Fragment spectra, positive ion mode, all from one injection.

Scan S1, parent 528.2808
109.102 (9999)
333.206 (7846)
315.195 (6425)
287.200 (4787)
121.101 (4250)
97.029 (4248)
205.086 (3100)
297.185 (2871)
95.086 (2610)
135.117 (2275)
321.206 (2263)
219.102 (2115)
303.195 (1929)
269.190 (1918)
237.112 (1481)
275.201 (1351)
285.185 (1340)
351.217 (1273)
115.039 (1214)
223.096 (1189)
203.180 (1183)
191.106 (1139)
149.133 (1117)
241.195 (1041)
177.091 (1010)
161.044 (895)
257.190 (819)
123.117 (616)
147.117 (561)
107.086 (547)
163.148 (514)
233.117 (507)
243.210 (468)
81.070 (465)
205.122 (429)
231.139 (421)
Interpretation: Ion C26H42NO10+, likely [M+NH4]+ of C26H38O10; structure open. tR 355 s.
Annotated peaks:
- 351.217 C20H31O5+
- 333.206 C20H29O4+
- 321.206 C19H29O4+
- 315.195 C20H27O3+
- 303.195 C19H27O3+
- 287.200 C19H27O2+
- 285.185 C19H25O2+
- 275.201 C18H27O2+
- 269.190 C19H25O+
- 257.190 C18H25O+
- 243.210 C18H27+
- 241.195 C18H25+
- 237.112 C13H17O4+
- 233.117 C14H17O3+
- 231.139 C15H19O2+
- 223.096 C12H15O4+
- 219.102 C13H15O3+
- 205.122 C13H17O2+
- 205.086 C12H13O3+
- 203.180 C15H23+
- 191.106 C12H15O2+
- 177.091 C11H13O2+
- 163.148 C12H19+
- 161.044 C6H9O5+
- 149.133 C11H17+
- 147.117 C11H15+
- 135.117 C10H15+
- 123.117 C9H15+
- 121.101 C9H13+
- 115.039 C5H7O3+
- 109.102 C8H13+
- 107.086 C8H11+
- 97.029 C5H5O2+
- 95.086 C7H11+
- 81.070 C6H9+

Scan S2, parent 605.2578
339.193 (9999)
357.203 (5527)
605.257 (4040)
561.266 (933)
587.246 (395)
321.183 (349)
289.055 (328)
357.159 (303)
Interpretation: The ion is C29H42NaO12+. Class: Prenol lipids. tR 357 s.
Annotated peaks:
- 605.257 C29H42NaO12+ (precursor)
- 561.266 C28H42NaO10+
- 357.203 C20H30NaO4+
- 339.193 C20H28NaO3+

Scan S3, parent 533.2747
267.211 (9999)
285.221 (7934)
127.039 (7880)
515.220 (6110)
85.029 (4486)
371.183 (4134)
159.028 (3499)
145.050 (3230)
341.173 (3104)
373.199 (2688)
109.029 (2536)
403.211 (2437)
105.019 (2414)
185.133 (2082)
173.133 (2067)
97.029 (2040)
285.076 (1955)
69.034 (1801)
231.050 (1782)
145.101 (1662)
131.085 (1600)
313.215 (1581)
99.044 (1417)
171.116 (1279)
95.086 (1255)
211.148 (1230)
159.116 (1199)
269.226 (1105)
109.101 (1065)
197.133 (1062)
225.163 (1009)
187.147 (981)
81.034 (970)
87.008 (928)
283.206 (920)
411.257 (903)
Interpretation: The ion is C29H41O9+. tR 355 s.
Annotated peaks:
- 403.211 C23H31O6+
- 313.215 C21H29O2+
- 285.221 C20H29O+
- 285.076 C16H13O5+
- 283.206 C20H27O+
- 269.226 C20H29+
- 267.211 C20H27+
- 231.050 C9H11O7+
- 225.163 C17H21+
- 211.148 C16H19+
- 197.133 C15H17+
- 185.133 C14H17+
- 173.133 C13H17+
- 171.116 C13H15+
- 159.116 C12H15+
- 159.028 C6H7O5+
- 145.101 C11H13+
- 145.050 C6H9O4+
- 131.085 C10H11+
- 127.039 C6H7O3+
- 109.101 C8H13+
- 109.029 C6H5O2+
- 105.019 C3H5O4+
- 99.044 C5H7O2+
- 97.029 C5H5O2+
- 95.086 C7H11+
- 87.008 C3H3O3+
- 85.029 C4H5O2+
- 81.034 C5H5O+
- 69.034 C4H5O+

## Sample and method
Species: Plectranthus barbatus
Instrument: Orbitrap Fusion
Sample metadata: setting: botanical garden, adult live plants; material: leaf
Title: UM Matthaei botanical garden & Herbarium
